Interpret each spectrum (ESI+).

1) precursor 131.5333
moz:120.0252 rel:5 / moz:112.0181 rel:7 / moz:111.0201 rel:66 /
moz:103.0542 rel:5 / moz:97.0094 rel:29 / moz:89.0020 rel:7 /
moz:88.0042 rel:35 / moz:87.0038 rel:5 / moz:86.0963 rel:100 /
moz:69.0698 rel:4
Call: Not annotated. Observed at 9.1 min.

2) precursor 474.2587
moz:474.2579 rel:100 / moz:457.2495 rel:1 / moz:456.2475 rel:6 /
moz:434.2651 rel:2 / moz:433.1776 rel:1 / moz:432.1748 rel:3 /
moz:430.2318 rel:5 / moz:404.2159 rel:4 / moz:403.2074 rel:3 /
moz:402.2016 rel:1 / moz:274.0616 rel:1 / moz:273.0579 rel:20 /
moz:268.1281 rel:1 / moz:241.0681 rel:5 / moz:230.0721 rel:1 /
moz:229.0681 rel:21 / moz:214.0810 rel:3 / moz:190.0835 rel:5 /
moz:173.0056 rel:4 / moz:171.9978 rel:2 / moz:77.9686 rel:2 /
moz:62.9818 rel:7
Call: Unassigned. Observed at 8.5 min.

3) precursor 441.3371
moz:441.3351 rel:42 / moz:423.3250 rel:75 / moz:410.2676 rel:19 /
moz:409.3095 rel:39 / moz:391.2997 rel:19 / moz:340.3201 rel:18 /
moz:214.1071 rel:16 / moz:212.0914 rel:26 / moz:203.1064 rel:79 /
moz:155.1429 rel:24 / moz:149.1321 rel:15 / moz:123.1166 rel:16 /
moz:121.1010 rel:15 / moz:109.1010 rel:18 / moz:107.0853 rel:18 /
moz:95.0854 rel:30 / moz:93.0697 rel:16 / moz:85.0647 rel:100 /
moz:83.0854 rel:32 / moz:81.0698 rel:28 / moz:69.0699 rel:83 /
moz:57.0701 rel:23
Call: The ion is C29H45O3+. (p = 1.00). Observed at 8.7 min.
Assigned peaks: m/z 57.0701 C4H9+; m/z 69.0699 C5H9+; m/z 81.0698 C6H9+; m/z 83.0854 C6H11+; m/z 85.0647 C5H9O+; m/z 93.0697 C7H9+; m/z 95.0854 C7H11+; m/z 107.0853 C8H11+; m/z 109.1010 C8H13+; m/z 121.1010 C9H13+; m/z 123.1166 C9H15+; m/z 149.1321 C11H17+; m/z 155.1429 C10H19O+; m/z 203.1064 C13H15O2+; m/z 391.2997 C28H39O+ (loss of CH6O2); m/z 409.3095 C28H41O2+ (loss of CH4O); m/z 423.3250 C29H43O2+ (loss of H2O); m/z 441.3351 precursor

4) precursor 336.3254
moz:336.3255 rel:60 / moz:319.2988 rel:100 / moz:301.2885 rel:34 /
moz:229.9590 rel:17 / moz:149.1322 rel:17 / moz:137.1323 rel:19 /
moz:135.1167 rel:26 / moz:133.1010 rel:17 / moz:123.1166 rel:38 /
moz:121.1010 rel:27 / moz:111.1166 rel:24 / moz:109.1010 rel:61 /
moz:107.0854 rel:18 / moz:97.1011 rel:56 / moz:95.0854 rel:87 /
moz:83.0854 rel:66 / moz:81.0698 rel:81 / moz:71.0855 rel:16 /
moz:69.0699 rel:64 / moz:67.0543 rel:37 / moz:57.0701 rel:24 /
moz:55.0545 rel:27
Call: Ion C22H42NO+, likely [M+H]+ of C22H41NO; structure open. (p = 0.93). Observed at 8.8 min.
Assigned peaks: m/z 55.0545 C4H7+; m/z 57.0701 C4H9+; m/z 67.0543 C5H7+; m/z 69.0699 C5H9+; m/z 71.0855 C5H11+; m/z 81.0698 C6H9+; m/z 83.0854 C6H11+; m/z 95.0854 C7H11+; m/z 97.1011 C7H13+; m/z 107.0854 C8H11+; m/z 109.1010 C8H13+; m/z 111.1166 C8H15+; m/z 121.1010 C9H13+; m/z 123.1166 C9H15+; m/z 133.1010 C10H13+; m/z 135.1167 C10H15+; m/z 137.1323 C10H17+; m/z 149.1322 C11H17+; m/z 301.2885 C22H37+ (loss of H2O + NH3); m/z 319.2988 C22H39O+ (loss of NH3); m/z 336.3255 precursor

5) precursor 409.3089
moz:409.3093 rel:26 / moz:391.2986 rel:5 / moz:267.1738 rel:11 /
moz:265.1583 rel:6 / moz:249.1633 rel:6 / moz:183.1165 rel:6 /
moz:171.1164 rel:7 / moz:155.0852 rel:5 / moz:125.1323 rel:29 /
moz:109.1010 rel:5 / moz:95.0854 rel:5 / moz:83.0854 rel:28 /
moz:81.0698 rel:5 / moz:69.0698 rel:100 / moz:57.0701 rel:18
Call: The ion is C28H41O2+. (p = 0.97). Observed at 8.5 min.
Chance of each structure for C28H40O2 [M+H]+: Tricholimbrin C, Cc1c2c(cc3c1CCC1(C)C3C(=O)CC1C(C)C=CC(C)C(C)C)CCC(O)C2, p=8%; Citreoanthrasteroide A, Cc1c2c(cc3c1C(=O)CC1(C)C3CCC1C(C)C=CC(C)C(C)C)CCC(O)C2, p=3%; not listed, p=89%
Assigned peaks: m/z 57.0701 C4H9+; m/z 69.0698 C5H9+; m/z 81.0698 C6H9+; m/z 83.0854 C6H11+; m/z 95.0854 C7H11+; m/z 109.1010 C8H13+; m/z 125.1323 C9H17+; m/z 155.0852 C12H11+; m/z 171.1164 C13H15+; m/z 183.1165 C14H15+; m/z 249.1633 C19H21+; m/z 265.1583 C19H21O+; m/z 267.1738 C19H23O+; m/z 391.2986 C28H39O+ (loss of H2O); m/z 409.3093 precursor

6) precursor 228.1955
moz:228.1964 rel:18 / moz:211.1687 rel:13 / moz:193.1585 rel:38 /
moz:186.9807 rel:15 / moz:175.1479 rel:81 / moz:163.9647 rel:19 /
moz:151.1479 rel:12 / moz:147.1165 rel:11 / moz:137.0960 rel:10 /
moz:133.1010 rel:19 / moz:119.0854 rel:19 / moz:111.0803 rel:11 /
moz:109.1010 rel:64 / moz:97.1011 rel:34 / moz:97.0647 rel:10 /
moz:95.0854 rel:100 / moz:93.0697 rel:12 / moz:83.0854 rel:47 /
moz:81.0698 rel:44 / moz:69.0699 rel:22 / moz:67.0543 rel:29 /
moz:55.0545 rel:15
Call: The ion is C13H26NO2+. Likely class: Fatty Acyls. (p = 1.00). Observed at 8.4 min.
Assigned peaks: m/z 55.0545 C4H7+; m/z 67.0543 C5H7+; m/z 69.0699 C5H9+; m/z 81.0698 C6H9+; m/z 83.0854 C6H11+; m/z 93.0697 C7H9+; m/z 95.0854 C7H11+; m/z 97.0647 C6H9O+; m/z 97.1011 C7H13+; m/z 109.1010 C8H13+; m/z 111.0803 C7H11O+; m/z 119.0854 C9H11+; m/z 133.1010 C10H13+ (loss of C3H13NO2); m/z 147.1165 C11H15+ (loss of C2H11NO2); m/z 151.1479 C11H19+ (loss of C2H7NO2); m/z 175.1479 C13H19+ (loss of 2 H2O + NH3); m/z 193.1585 C13H21O+ (loss of H2O + NH3); m/z 211.1687 C13H23O2+ (loss of NH3); m/z 228.1964 precursor

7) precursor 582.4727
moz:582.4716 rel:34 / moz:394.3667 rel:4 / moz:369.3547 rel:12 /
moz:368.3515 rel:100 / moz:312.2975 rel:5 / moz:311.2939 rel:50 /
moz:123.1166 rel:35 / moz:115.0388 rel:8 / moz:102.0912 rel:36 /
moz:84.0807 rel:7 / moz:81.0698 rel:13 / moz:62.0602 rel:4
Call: The ion is C34H64NO6+. (p = 0.93). Observed at 8.6 min.
Assigned peaks: m/z 62.0602 C2H8NO+; m/z 81.0698 C6H9+; m/z 84.0807 C5H10N+; m/z 102.0912 C5H12NO+; m/z 115.0388 C5H7O3+; m/z 123.1166 C9H15+; m/z 311.2939 C20H39O2+; m/z 368.3515 C23H46NO2+; m/z 394.3667 C25H48NO2+; m/z 582.4716 precursor

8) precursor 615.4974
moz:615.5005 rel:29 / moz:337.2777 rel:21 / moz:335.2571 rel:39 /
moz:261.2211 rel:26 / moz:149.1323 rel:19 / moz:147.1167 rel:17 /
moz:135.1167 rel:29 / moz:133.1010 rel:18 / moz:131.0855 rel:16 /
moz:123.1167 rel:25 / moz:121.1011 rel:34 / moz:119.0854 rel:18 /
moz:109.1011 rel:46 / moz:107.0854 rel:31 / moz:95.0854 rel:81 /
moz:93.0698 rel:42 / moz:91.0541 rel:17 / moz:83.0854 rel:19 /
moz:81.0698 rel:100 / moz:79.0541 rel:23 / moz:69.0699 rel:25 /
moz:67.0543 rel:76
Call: The ion is C39H67O5+. Likely class: Glycerolipids. (p = 0.99). Observed at 8.9 min.
Assigned peaks: m/z 67.0543 C5H7+; m/z 69.0699 C5H9+; m/z 79.0541 C6H7+; m/z 81.0698 C6H9+; m/z 83.0854 C6H11+; m/z 91.0541 C7H7+; m/z 93.0698 C7H9+; m/z 95.0854 C7H11+; m/z 107.0854 C8H11+; m/z 109.1011 C8H13+; m/z 119.0854 C9H11+; m/z 121.1011 C9H13+; m/z 123.1167 C9H15+; m/z 131.0855 C10H11+; m/z 133.1010 C10H13+; m/z 135.1167 C10H15+; m/z 147.1167 C11H15+; m/z 149.1323 C11H17+; m/z 261.2211 C18H29O+; m/z 335.2571 C21H35O3+; m/z 615.5005 precursor

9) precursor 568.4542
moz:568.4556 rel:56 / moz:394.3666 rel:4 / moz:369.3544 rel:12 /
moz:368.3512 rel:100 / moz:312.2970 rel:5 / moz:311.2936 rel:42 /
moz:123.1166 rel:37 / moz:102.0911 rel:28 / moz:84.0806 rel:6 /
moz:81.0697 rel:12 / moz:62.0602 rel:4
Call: Ion C33H62NO6+, likely [M+H]+ of C33H61NO6; structure open. (p = 0.97). Observed at 8.2 min.
Chance of each structure for C33H61NO6 [M+H]+: CCCCCCCCCCCCCCCCCC(=O)OCCN1C(C)(C)CC(OC(=O)CCC(=O)O)CC1(C)C (in silico), p=22%; not listed, p=78%
Assigned peaks: m/z 62.0602 C2H8NO+; m/z 81.0697 C6H9+; m/z 84.0806 C5H10N+; m/z 102.0911 C5H12NO+; m/z 123.1166 C9H15+; m/z 311.2936 C20H39O2+; m/z 368.3512 C23H46NO2+; m/z 394.3666 C25H48NO2+; m/z 568.4556 precursor

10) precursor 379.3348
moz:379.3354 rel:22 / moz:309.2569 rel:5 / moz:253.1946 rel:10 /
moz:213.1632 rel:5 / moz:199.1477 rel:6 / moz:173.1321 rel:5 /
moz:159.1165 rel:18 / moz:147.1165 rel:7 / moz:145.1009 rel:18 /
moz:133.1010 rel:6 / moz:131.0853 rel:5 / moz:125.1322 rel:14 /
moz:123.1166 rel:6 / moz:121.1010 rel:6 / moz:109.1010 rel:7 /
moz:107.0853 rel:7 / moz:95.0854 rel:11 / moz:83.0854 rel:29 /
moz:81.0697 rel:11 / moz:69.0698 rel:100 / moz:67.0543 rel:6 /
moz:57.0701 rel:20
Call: The ion is C28H43+. Likely class: Steroids and steroid derivatives. (p = 1.00). Observed at 8.3 min.
Chance of each structure: Ergosterol, CC(C)C(C)C=CC(C)C1CCC2C3=CC=C4CC(O)CCC4(C)C3CCC21C as [M+H-H2O]+, p=26%; CC(C)C(C)C=CC(C)C1CCC2C3C(O)C=C4CC(O)CCC4(C)C3CCC12C as [M+H-2H2O]+, p=8%; CC1=C(C=CC2=CCCC3(C)C2CCC3C(C)C=CC(C)C(C)C)CC(O)CC1 as [M+H-H2O]+, p=4%; ergosta-7,22-diene-3beta,6beta-diol, CC(C)C(C)C=CC(C)C1CCC2C3=CC(O)C4CC(O)CCC4(C)C3CCC21C as [M+H-2H2O]+, p=3%; not listed, p=59%
Assigned peaks: m/z 57.0701 C4H9+; m/z 67.0543 C5H7+; m/z 69.0698 C5H9+; m/z 81.0697 C6H9+; m/z 83.0854 C6H11+; m/z 95.0854 C7H11+; m/z 107.0853 C8H11+; m/z 109.1010 C8H13+; m/z 121.1010 C9H13+; m/z 123.1166 C9H15+; m/z 125.1322 C9H17+; m/z 131.0853 C10H11+; m/z 133.1010 C10H13+; m/z 145.1009 C11H13+; m/z 147.1165 C11H15+; m/z 159.1165 C12H15+; m/z 173.1321 C13H17+; m/z 199.1477 C15H19+; m/z 213.1632 C16H21+; m/z 253.1946 C19H25+; m/z 309.2569 C23H33+ (loss of C5H10); m/z 379.3354 precursor

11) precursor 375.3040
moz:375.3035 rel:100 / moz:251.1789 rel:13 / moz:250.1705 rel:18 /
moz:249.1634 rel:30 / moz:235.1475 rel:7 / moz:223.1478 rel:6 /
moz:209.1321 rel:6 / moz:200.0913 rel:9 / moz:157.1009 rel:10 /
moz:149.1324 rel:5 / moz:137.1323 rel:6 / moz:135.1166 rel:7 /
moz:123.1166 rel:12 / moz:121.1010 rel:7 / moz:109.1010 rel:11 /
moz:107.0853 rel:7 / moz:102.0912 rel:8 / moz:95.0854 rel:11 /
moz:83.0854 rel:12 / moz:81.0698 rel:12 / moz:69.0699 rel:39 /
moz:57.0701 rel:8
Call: The ion is C28H39+. (p = 1.00). Observed at 8.7 min.
Assigned peaks: m/z 57.0701 C4H9+; m/z 69.0699 C5H9+; m/z 81.0698 C6H9+; m/z 83.0854 C6H11+; m/z 95.0854 C7H11+; m/z 107.0853 C8H11+; m/z 109.1010 C8H13+; m/z 121.1010 C9H13+; m/z 123.1166 C9H15+; m/z 135.1166 C10H15+; m/z 137.1323 C10H17+; m/z 149.1324 C11H17+; m/z 157.1009 C12H13+; m/z 209.1321 C16H17+; m/z 223.1478 C17H19+; m/z 235.1475 C18H19+; m/z 249.1634 C19H21+; m/z 250.1705 C19H22+•; m/z 251.1789 C19H23+; m/z 375.3035 precursor

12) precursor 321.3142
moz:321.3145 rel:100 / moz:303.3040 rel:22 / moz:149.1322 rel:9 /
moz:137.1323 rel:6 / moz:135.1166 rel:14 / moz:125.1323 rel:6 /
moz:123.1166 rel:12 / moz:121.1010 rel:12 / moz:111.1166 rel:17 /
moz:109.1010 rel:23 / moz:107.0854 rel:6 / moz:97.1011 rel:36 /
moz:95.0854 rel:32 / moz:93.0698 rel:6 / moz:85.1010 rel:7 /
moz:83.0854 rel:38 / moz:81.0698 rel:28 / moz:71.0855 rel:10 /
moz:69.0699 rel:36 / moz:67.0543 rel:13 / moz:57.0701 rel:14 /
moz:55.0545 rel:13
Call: The ion is C22H41O+. Likely class: Fatty Acyls. (p = 1.00). Observed at 9.3 min.
Assigned peaks: m/z 55.0545 C4H7+; m/z 57.0701 C4H9+; m/z 67.0543 C5H7+; m/z 69.0699 C5H9+; m/z 71.0855 C5H11+; m/z 81.0698 C6H9+; m/z 83.0854 C6H11+; m/z 85.1010 C6H13+; m/z 93.0698 C7H9+; m/z 95.0854 C7H11+; m/z 97.1011 C7H13+; m/z 107.0854 C8H11+; m/z 109.1010 C8H13+; m/z 111.1166 C8H15+; m/z 121.1010 C9H13+; m/z 123.1166 C9H15+; m/z 125.1323 C9H17+; m/z 135.1166 C10H15+; m/z 137.1323 C10H17+; m/z 149.1322 C11H17+; m/z 303.3040 C22H39+ (loss of H2O); m/z 321.3145 precursor

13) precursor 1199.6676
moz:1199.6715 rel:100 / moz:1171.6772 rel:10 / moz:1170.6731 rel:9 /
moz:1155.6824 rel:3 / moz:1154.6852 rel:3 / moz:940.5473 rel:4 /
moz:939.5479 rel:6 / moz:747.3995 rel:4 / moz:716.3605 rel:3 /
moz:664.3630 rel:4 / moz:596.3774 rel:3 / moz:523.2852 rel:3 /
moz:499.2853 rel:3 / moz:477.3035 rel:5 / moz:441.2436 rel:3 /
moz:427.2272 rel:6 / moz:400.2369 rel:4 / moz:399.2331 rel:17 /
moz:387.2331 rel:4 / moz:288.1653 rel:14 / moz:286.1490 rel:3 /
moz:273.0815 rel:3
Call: No annotation. Observed at 8.5 min.

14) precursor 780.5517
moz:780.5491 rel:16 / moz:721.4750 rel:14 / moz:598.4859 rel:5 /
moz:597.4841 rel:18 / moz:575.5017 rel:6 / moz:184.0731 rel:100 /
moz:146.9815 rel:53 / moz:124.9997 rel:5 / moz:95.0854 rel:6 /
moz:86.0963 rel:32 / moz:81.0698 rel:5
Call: The ion is C42H80NNaO8P+. Likely class: Glycerophospholipids. (p = 0.99). Observed at 8.8 min.
Assigned peaks: m/z 81.0698 C6H9+; m/z 86.0963 C5H12N+; m/z 95.0854 C7H11+; m/z 146.9815 C2H5NaO4P+; m/z 721.4750 C39H71NaO8P+ (loss of C3H9N); m/z 780.5491 precursor

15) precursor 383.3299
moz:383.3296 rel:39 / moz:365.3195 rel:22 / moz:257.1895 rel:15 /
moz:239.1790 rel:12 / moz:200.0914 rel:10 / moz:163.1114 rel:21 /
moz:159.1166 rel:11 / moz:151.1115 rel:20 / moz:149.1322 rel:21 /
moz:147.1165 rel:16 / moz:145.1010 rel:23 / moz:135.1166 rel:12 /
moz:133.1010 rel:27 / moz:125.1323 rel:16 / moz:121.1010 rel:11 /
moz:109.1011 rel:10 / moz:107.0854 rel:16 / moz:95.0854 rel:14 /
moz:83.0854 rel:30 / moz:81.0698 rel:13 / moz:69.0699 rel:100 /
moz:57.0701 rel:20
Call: The ion is C27H43O+. (p = 1.00). Observed at 8.2 min.
Assigned peaks: m/z 57.0701 C4H9+; m/z 69.0699 C5H9+; m/z 81.0698 C6H9+; m/z 83.0854 C6H11+; m/z 95.0854 C7H11+; m/z 107.0854 C8H11+; m/z 109.1011 C8H13+; m/z 121.1010 C9H13+; m/z 125.1323 C9H17+; m/z 133.1010 C10H13+; m/z 135.1166 C10H15+; m/z 145.1010 C11H13+; m/z 147.1165 C11H15+; m/z 149.1322 C11H17+; m/z 151.1115 C10H15O+; m/z 159.1166 C12H15+; m/z 163.1114 C11H15O+; m/z 239.1790 C18H23+; m/z 257.1895 C18H25O+; m/z 365.3195 C27H41+ (loss of H2O); m/z 383.3296 precursor

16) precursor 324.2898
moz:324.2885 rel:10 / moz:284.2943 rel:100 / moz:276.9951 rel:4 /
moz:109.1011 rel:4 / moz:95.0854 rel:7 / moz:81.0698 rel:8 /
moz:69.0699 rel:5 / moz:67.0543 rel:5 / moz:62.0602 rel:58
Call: Lipid: NAE 18:2 (C20H37NO2, [M+H]+). Observed at 8.7 min.
Assigned peaks: m/z 62.0602 C2H8NO+; m/z 67.0543 C5H7+; m/z 69.0699 C5H9+; m/z 81.0698 C6H9+; m/z 95.0854 C7H11+; m/z 109.1011 C8H13+; m/z 324.2885 precursor

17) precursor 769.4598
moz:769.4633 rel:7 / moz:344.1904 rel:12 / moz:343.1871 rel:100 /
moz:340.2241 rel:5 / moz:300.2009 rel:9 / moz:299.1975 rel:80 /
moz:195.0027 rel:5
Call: No confident match or formula. Observed at 9.2 min.

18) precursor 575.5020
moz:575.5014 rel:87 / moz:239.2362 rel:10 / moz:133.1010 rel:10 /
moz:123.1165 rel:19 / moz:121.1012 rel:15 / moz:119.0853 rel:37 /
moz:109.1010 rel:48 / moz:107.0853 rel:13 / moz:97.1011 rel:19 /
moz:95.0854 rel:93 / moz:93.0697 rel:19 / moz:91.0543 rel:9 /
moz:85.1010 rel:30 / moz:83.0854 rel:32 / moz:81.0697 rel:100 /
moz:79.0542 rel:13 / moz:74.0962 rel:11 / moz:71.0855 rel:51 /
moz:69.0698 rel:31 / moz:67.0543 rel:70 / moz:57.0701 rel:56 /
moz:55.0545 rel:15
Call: Ion C37H67O4+, likely [M+H-H2O]+ of C37H68O5; structure open. Likely class: Glycerolipids. (p = 0.95). Observed at 8.8 min.
Assigned peaks: m/z 55.0545 C4H7+; m/z 57.0701 C4H9+; m/z 67.0543 C5H7+; m/z 69.0698 C5H9+; m/z 71.0855 C5H11+; m/z 79.0542 C6H7+; m/z 81.0697 C6H9+; m/z 83.0854 C6H11+; m/z 85.1010 C6H13+; m/z 91.0543 C7H7+; m/z 93.0697 C7H9+; m/z 95.0854 C7H11+; m/z 97.1011 C7H13+; m/z 107.0853 C8H11+; m/z 109.1010 C8H13+; m/z 119.0853 C9H11+; m/z 121.1012 C9H13+; m/z 123.1165 C9H15+; m/z 133.1010 C10H13+; m/z 239.2362 C16H31O+; m/z 575.5014 precursor

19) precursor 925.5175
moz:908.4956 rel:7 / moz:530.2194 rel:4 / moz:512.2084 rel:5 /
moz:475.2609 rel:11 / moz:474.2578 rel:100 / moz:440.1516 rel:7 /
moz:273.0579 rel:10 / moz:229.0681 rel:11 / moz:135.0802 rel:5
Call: Unassigned. Observed at 8.2 min.

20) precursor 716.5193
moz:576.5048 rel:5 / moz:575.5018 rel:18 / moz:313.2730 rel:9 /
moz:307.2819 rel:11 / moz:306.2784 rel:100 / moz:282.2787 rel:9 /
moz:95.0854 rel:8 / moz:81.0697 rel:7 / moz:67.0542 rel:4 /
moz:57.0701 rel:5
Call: Lipid PE 34:2 (C39H74NO8P, [M+H]+); chains and positions are not fixed. (p = 0.94). Observed at 8.5 min.
Assigned peaks: m/z 57.0701 C4H9+; m/z 67.0542 C5H7+; m/z 81.0697 C6H9+; m/z 95.0854 C7H11+; m/z 282.2787 C18H36NO+; m/z 306.2784 C20H36NO+; m/z 313.2730 C19H37O3+; m/z 575.5018 C37H67O4+

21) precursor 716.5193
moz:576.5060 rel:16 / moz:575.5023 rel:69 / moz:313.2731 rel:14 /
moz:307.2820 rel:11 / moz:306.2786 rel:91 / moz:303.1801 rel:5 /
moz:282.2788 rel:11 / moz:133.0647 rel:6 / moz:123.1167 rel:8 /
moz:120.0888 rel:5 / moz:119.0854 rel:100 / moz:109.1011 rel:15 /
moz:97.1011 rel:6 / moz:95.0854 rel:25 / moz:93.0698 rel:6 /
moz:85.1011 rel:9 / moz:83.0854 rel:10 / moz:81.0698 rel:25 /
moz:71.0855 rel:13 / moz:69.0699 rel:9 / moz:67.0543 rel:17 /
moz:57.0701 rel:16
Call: [M+H]+ of PE 34:2, C39H74NO8P (rule-based lipid annotation). Observed at 9.3 min.
Assigned peaks: m/z 57.0701 C4H9+; m/z 67.0543 C5H7+; m/z 69.0699 C5H9+; m/z 71.0855 C5H11+; m/z 81.0698 C6H9+; m/z 83.0854 C6H11+; m/z 85.1011 C6H13+; m/z 93.0698 C7H9+; m/z 95.0854 C7H11+; m/z 97.1011 C7H13+; m/z 109.1011 C8H13+; m/z 119.0854 C9H11+; m/z 123.1167 C9H15+; m/z 133.0647 C9H9O+; m/z 282.2788 C18H36NO+; m/z 306.2786 C20H36NO+; m/z 313.2731 C19H37O3+; m/z 575.5023 C37H67O4+

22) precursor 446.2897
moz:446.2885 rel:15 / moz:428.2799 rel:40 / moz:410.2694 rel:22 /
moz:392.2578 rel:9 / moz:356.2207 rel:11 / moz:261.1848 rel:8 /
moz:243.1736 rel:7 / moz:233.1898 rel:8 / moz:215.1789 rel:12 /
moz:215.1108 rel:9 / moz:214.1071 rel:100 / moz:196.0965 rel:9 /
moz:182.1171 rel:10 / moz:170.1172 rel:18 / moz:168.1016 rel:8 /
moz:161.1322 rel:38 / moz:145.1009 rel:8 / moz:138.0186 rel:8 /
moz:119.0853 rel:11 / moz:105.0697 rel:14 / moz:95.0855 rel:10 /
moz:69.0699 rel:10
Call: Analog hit: a known compound | CCC(C)c1c(O)c(C(=O)C2C3C(C)CC(C)CC3C=CC2C2(C)OC2C)c(O)n1C | [M+H]+ | delta +15.9949 | +O. That gives C26H39NO5 ([M+H]+). Treat the relationship as a lead only. Observed at 9.1 min.
Assigned peaks: m/z 69.0699 C5H9+; m/z 95.0855 C7H11+; m/z 105.0697 C8H9+; m/z 119.0853 C9H11+; m/z 145.1009 C11H13+; m/z 161.1322 C12H17+; m/z 168.1016 C9H14NO2+; m/z 170.1172 C9H16NO2+; m/z 182.1171 C10H16NO2+; m/z 196.0965 C10H14NO3+; m/z 214.1071 C10H16NO4+; m/z 215.1789 C16H23+; m/z 233.1898 C16H25O+; m/z 243.1736 C17H23O+; m/z 261.1848 C17H25O2+; m/z 356.2207 C22H30NO3+ (loss of C4H10O2); m/z 410.2694 C26H36NO3+ (loss of 2 H2O); m/z 428.2799 C26H38NO4+ (loss of H2O); m/z 446.2885 precursor

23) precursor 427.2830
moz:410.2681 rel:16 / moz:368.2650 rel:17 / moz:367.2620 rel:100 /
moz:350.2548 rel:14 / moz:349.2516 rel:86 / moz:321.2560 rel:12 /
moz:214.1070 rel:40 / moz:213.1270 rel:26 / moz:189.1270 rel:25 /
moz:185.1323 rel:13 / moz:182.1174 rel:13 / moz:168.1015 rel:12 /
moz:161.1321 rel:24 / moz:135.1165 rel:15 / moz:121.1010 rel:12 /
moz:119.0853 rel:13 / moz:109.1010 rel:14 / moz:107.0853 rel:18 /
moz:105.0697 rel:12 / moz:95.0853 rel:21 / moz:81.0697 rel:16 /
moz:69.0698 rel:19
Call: The ion is C27H39O4+. (p = 0.99). Observed at 8.3 min.
Assigned peaks: m/z 69.0698 C5H9+; m/z 81.0697 C6H9+; m/z 95.0853 C7H11+; m/z 105.0697 C8H9+; m/z 107.0853 C8H11+; m/z 109.1010 C8H13+; m/z 119.0853 C9H11+; m/z 121.1010 C9H13+; m/z 135.1165 C10H15+; m/z 161.1321 C12H17+; m/z 185.1323 C14H17+; m/z 189.1270 C13H17O+; m/z 213.1270 C15H17O+; m/z 321.2560 C24H33+; m/z 349.2516 C25H33O+ (loss of C2H6O3); m/z 367.2620 C25H35O2+ (loss of C2H4O2)

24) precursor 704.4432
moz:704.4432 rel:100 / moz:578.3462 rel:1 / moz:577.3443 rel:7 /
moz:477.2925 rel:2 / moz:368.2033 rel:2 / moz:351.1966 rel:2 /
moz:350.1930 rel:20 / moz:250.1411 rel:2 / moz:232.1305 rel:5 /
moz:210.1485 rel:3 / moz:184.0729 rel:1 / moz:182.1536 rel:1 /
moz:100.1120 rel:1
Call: [M+Na]+, C36H63N3O9, CCC(C)C1C(=O)OC(C(C)C)C(=O)N(C)C(C(C)CC)C(=O)OC(C(C)C)C(=O)N(C)C(C(C)CC)C(=O)OC(C(C)C)C(=O)N1C, Enniatin A [level 2] A positional isomer or stereoisomer could give the same spectrum. Belongs to Organic acids and derivatives / Peptidomimetics. Observed at 8.1 min.
Assigned peaks: m/z 100.1120 C6H14N+; m/z 182.1536 C11H20NO+; m/z 210.1485 C12H20NO2+; m/z 232.1305 C12H19NNaO2+; m/z 250.1411 C12H21NNaO3+; m/z 477.2925 C24H42N2NaO6+; m/z 577.3443 C29H50N2NaO8+; m/z 704.4432 precursor

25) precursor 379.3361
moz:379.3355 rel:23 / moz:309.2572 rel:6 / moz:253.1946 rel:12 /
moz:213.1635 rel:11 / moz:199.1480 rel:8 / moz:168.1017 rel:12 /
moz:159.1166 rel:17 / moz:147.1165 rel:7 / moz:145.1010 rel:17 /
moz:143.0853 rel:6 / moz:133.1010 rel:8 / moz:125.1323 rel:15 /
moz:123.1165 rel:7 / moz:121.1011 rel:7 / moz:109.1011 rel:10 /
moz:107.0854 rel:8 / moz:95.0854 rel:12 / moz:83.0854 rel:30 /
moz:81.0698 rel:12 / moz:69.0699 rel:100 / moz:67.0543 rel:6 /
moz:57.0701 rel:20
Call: The ion is C28H43+. Likely class: Steroids and steroid derivatives. (p = 1.00). Observed at 9.1 min.
Chance of each structure: Ergosterol, CC(C)C(C)C=CC(C)C1CCC2C3=CC=C4CC(O)CCC4(C)C3CCC21C as [M+H-H2O]+, p=26%; CC(C)C(C)C=CC(C)C1CCC2C3C(O)C=C4CC(O)CCC4(C)C3CCC12C as [M+H-2H2O]+, p=8%; CC1=C(C=CC2=CCCC3(C)C2CCC3C(C)C=CC(C)C(C)C)CC(O)CC1 as [M+H-H2O]+, p=4%; ergosta-7,22-diene-3beta,6beta-diol, CC(C)C(C)C=CC(C)C1CCC2C3=CC(O)C4CC(O)CCC4(C)C3CCC21C as [M+H-2H2O]+, p=3%; not listed, p=59%
Assigned peaks: m/z 57.0701 C4H9+; m/z 67.0543 C5H7+; m/z 69.0699 C5H9+; m/z 81.0698 C6H9+; m/z 83.0854 C6H11+; m/z 95.0854 C7H11+; m/z 107.0854 C8H11+; m/z 109.1011 C8H13+; m/z 121.1011 C9H13+; m/z 123.1165 C9H15+; m/z 125.1323 C9H17+; m/z 133.1010 C10H13+; m/z 143.0853 C11H11+; m/z 145.1010 C11H13+; m/z 147.1165 C11H15+; m/z 159.1166 C12H15+; m/z 199.1480 C15H19+; m/z 213.1635 C16H21+; m/z 253.1946 C19H25+; m/z 309.2572 C23H33+ (loss of C5H10); m/z 379.3355 precursor

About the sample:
Organism: Alternaria
Instrument: Q Exactive
Time: 3 weeks
Method: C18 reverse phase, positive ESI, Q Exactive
Extract: ethyl acetate
Material: fungal culture extract
Dataset: Chemical and Genetic Fungal Diversity
Keywords: LCMS, ALTERNARIA
Repository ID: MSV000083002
